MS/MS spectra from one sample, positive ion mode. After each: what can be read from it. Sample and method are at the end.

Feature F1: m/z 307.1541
(241.1425 100) (C13H21O4+ (loss of C4H2O))
(181.0490 55) (C9H9O4+)
(223.1321 51) (C13H19O3+ (loss of C4H4O2))
(265.1425 26) (C15H21O4+ (loss of C2H2O))
(307.1529 23) (C17H23O5+ (precursor))
(205.1216 16) (C13H17O2+)
(135.1165 16) (C10H15+)
(157.0491 16) (C7H9O4+)
(177.1268 16) (C12H17O+)
(247.1321 14) (C15H19O3+ (loss of C2H4O2))
(159.1164 14) (C12H15+)
(149.1321 12) (C11H17+)
(111.0078 11) (C5H3O3+)
(187.1113 8) (C13H15O+)
(289.1426 8) (C17H21O4+ (loss of H2O))
(219.0644 8) (C12H11O4+ (loss of C5H12O))
(195.0651 5) (C10H11O4+)
(151.0750 5) (C9H11O2+)
Assignment: The ion is C17H23O5+. Estimated probability 1.00. Retention time: 2271 s.

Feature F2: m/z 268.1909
(233.1528 100) (C15H21O2+ (loss of H2O + NH3))
(250.1792 65) (C15H24NO2+ (loss of H2O))
(215.1424 55) (C15H19O+ (loss of 2 H2O + NH3))
(173.1320 46) (C13H17+ (loss of C2H9NO3))
(251.1633 26) (C15H23O3+ (loss of NH3))
(232.1688 23) (C15H22NO+ (loss of 2 H2O))
(187.1475 22) (C14H19+ (loss of CH7NO3))
(138.0908 20) (C8H12NO+)
(191.1424 19) (C13H19O+ (loss of C2H7NO2))
(197.1319 18) (C15H17+ (loss of H9NO3))
(268.1896 15) (C15H26NO3+ (precursor))
(205.1581 15) (C14H21O+ (loss of CH5NO2))
(223.1685 15) (C14H23O2+ (loss of CH3NO))
(175.1111 14) (C12H15O+ (loss of C3H11NO2))
(157.1008 14) (C12H13+)
(111.0441 11) (C6H7O2+)
(133.1009 11) (C10H13+)
(110.0600 10) (C6H8NO+)
Assignment: Ion C15H26NO3+, likely [M+H]+ of C15H25NO3; structure open. Estimated probability 0.84. Retention time: 2271 s.

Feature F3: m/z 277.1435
(259.1320 100) (C16H19O3+ (loss of H2O))
(241.1214 46) (C16H17O2+ (loss of 2 H2O))
(199.1111 34) (C14H15O+ (loss of C2H6O3))
(223.1111 14) (C16H15O+ (loss of 3 H2O))
(213.1264 7) (C15H17O+ (loss of CH2O2 + H2O))
(185.0954 5) (C13H13O+ (loss of C3H8O3))
(277.1442 4) (C16H21O4+ (precursor))
Assignment: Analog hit: Scalesin | C=C1C(=O)OC2C1CCC(=C)C1CCC(O)(CO)C12 | [M+H]+ | delta +12.0000 | +C. Ion C16H21O4+, neutral C16H20O4. The link is tentative. Retention time: 2271 s.

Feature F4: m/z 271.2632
(271.2621 100) (C17H35O2+ (precursor))
(57.0707 46) (C4H9+)
(103.0756 38) (C5H11O2+)
(257.0912 30)
(71.0861 26) (C5H11+)
(69.0706 20) (C5H9+)
(83.0860 19) (C6H11+)
(117.0912 17) (C6H13O2+)
(85.1015 15) (C6H13+)
(97.1013 14) (C7H13+)
(211.0857 11)
(229.0963 11)
(55.0550 9) (C4H7+)
(95.0856 9) (C7H11+)
(73.0654 8) (C4H9O+)
(81.0704 8) (C6H9+)
(97.0650 8) (C6H9O+)
(109.1013 7) (C8H13+)
Assignment: Ion C17H35O2+, likely [M+H]+ of C17H34O2; structure open. Likely class: Fatty Acyls. Estimated probability 0.97. Retention time: 2271 s.
Structure candidates for C17H34O2 [M+H]+, most likely first: Methyl hexadecanoate, CCCCCCCCCCCCCCCC(=O)OC, p=0.38; something else, p=0.62

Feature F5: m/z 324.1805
(307.1529 100) (C17H23O5+ (loss of NH3))
(241.1426 67) (C13H21O4+ (loss of C4H5NO))
(265.1427 44) (C15H21O4+ (loss of C2H5NO))
(181.0488 36) (C9H9O4+)
(223.1319 22) (C13H19O3+)
(289.1426 13) (C17H21O4+ (loss of H2O + NH3))
(247.1331 12) (C15H19O3+ (loss of C2H7NO2))
(111.0078 7) (C5H3O3+)
(205.1219 7) (C13H17O2+)
(219.0654 6)
(159.1168 5) (C12H15+)
(157.0491 5) (C7H9O4+)
(177.1262 4) (C12H17O+)
Assignment: Ion C17H26NO5+, likely [M+NH4]+ of C17H22O5; structure open. Estimated probability 0.87. Retention time: 2271 s.

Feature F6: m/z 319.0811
(255.0644 100) (C15H11O4+ (loss of CH2O2 + H2O))
(273.0745 80) (C15H13O5+ (loss of CH2O2))
(231.0646 60) (C13H11O4+ (loss of C3H4O3))
(259.0587 29) (C14H11O5+ (loss of C2H4O2))
(301.0695 23) (C16H13O6+ (loss of H2O))
(245.0808 18) (C14H13O4+ (loss of C2H2O3))
(301.1059 12)
(57.0707 8) (C4H9+)
(235.0600 6) (C12H11O5+ (loss of C4H4O2))
Assignment: Ion C16H15O7+, likely [M+H]+ of C16H14O7; structure open. Estimated probability 0.89. Retention time: 2272 s.

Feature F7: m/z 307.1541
(241.1425 100) (C13H21O4+ (loss of C4H2O))
(181.0489 60) (C9H9O4+)
(223.1320 50) (C13H19O3+ (loss of C4H4O2))
(265.1425 26) (C15H21O4+ (loss of C2H2O))
(307.1529 20) (C17H23O5+ (precursor))
(135.1164 17) (C10H15+)
(177.1269 15) (C12H17O+)
(159.1163 15) (C12H15+)
(205.1217 14) (C13H17O2+)
(247.1321 12) (C15H19O3+ (loss of C2H4O2))
(149.1321 12) (C11H17+)
(157.0490 12) (C7H9O4+)
(111.0077 11) (C5H3O3+)
(187.1109 9) (C13H15O+)
(289.1423 8) (C17H21O4+ (loss of H2O))
(219.0647 6) (C12H11O4+ (loss of C5H12O))
(133.0644 5) (C9H9O+)
(163.1112 5) (C11H15O+)
Assignment: The ion is C17H23O5+. Estimated probability 1.00. Retention time: 2272 s.

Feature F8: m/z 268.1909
(233.1528 100) (C15H21O2+ (loss of H2O + NH3))
(250.1793 67) (C15H24NO2+ (loss of H2O))
(215.1424 55) (C15H19O+ (loss of 2 H2O + NH3))
(173.1320 48) (C13H17+ (loss of C2H9NO3))
(232.1687 27) (C15H22NO+ (loss of 2 H2O))
(251.1630 23) (C15H23O3+ (loss of NH3))
(187.1474 21) (C14H19+ (loss of CH7NO3))
(138.0909 20) (C8H12NO+)
(197.1319 19) (C15H17+ (loss of H9NO3))
(191.1424 19) (C13H19O+ (loss of C2H7NO2))
(223.1686 18) (C14H23O2+ (loss of CH3NO))
(268.1899 17) (C15H26NO3+ (precursor))
(157.1006 15) (C12H13+)
(205.1580 14) (C14H21O+ (loss of CH5NO2))
(111.0441 14) (C6H7O2+)
(175.1111 13) (C12H15O+ (loss of C3H11NO2))
(133.1008 11) (C10H13+)
(171.1163 11) (C13H15+ (loss of C2H11NO3))
Assignment: Ion C15H26NO3+, likely [M+H]+ of C15H25NO3; structure open. Estimated probability 0.84. Retention time: 2272 s.

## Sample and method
Sample origin: Streptomyces coelicolor
Mass spectrometer: Diones UltiMate 3000
Study design: UPLC-MS/MS of crude extracts from Streptomyces coelicolor strains, apparently including mutants named actAB, soxR and 511, 145.
Preparation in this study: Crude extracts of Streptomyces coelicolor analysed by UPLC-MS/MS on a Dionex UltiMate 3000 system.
Project: Streptomyces data August 2019
Keywords: Streptomyces
MassIVE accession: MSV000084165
